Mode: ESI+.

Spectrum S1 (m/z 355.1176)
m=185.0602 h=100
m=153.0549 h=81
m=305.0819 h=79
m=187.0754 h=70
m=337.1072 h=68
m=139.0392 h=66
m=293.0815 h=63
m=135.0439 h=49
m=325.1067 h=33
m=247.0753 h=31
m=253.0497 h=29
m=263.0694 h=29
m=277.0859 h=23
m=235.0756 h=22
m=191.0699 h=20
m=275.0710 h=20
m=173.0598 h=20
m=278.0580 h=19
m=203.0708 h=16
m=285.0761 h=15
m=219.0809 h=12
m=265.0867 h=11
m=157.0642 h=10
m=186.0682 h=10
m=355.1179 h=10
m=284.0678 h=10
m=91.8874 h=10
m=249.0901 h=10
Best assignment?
Ion formula C20H19O6+; adduct and structure open. tR 8.5 min.
Fragment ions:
  135.0439 C8H7O2+
  139.0392 C7H7O3+
  153.0549 C8H9O3+
  157.0642 C11H9O+ (C9H10O5 lost)
  173.0598 C11H9O2+ (C9H10O4 lost)
  185.0602 C12H9O2+ (C8H10O4 lost)
  187.0754 C12H11O2+ (C8H8O4 lost)
  191.0699 C11H11O3+ (C9H8O3 lost)
  203.0708 C12H11O3+ (C8H8O3 lost)
  219.0809 C16H11O+ (C4H8O5 lost)
  235.0756 C16H11O2+ (C4H8O4 lost)
  247.0753 C17H11O2+ (C3H8O4 lost)
  253.0497 C15H9O4+ (C5H10O2 lost)
  265.0867 C17H13O3+ (C3H6O3 lost)
  275.0710 C18H11O3+ (C2H8O3 lost)
  277.0859 C18H13O3+ (C2H6O3 lost)
  278.0580 C17H10O4+•
  285.0761 C16H13O5+ (C4H6O lost)
  293.0815 C18H13O4+ (C2H6O2 lost)
  305.0819 C19H13O4+ (CH6O2 lost)
  325.1067 C19H17O5+ (CH2O lost)
  337.1072 C20H17O5+ (H2O lost)
  355.1179 C20H19O6+ precursor

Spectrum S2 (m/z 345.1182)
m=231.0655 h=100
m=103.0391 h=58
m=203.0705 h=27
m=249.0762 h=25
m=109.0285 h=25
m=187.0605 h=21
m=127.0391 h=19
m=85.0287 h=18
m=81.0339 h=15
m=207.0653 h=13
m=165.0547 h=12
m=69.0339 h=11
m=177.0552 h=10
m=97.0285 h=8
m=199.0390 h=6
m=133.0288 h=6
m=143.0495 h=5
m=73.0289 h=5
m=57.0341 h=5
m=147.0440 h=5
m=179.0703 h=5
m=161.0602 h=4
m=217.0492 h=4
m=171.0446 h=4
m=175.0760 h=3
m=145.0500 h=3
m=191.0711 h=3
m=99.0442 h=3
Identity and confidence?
C15H21O9+; most likely C15H20O9 as [M+H]+. No structure assigned. tR 8.5 min.
Fragment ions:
  57.0341 C3H5O+
  69.0339 C4H5O+
  73.0289 C3H5O2+
  81.0339 C5H5O+
  85.0287 C4H5O2+
  97.0285 C5H5O2+
  103.0391 C4H7O3+
  109.0285 C6H5O2+
  127.0391 C6H7O3+
  133.0288 C8H5O2+
  143.0495 C10H7O+
  147.0440 C9H7O2+ (C6H14O7 lost)
  161.0602 C10H9O2+ (C5H12O7 lost)
  165.0547 C9H9O3+ (C6H12O6 lost)
  177.0552 C10H9O3+ (C5H12O6 lost)
  179.0703 C10H11O3+ (C5H10O6 lost)
  187.0605 C8H11O5+ (C7H10O4 lost)
  199.0390 C12H7O3+ (C3H14O6 lost)
  203.0705 C12H11O3+ (C3H10O6 lost)
  207.0653 C11H11O4+ (C4H10O5 lost)
  231.0655 C13H11O4+ (C2H10O5 lost)
  249.0762 C13H13O5+ (C2H8O4 lost)
Candidates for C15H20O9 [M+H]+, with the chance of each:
  COc1cc(OC2OC(COC(C)=O)C(O)C(O)C2O)ccc1O (in silico): 0.13
  other: 0.87

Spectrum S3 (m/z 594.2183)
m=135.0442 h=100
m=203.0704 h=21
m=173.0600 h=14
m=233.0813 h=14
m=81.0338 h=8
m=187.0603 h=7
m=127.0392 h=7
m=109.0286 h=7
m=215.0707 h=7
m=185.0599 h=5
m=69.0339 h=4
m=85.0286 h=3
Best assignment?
C28H36NO13+; most likely C28H32O13 as [M+NH4]+. No structure assigned. tR 8.5 min.
Fragment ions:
  81.0338 C5H5O+
  109.0286 C6H5O2+
  127.0392 C6H7O3+
  135.0442 C8H7O2+
  173.0600 C11H9O2+
  185.0599 C12H9O2+
  187.0603 C8H11O5+
  203.0704 C12H11O3+
  215.0707 C13H11O3+
  233.0813 C13H13O4+

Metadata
Acquired on: Q Exactive
Run details: material: Buns; method: reverse phase C18, positive ESI, Q Exactive; extract: methanol-water 1:1
Dataset: Burger ingredients common human diet
Repository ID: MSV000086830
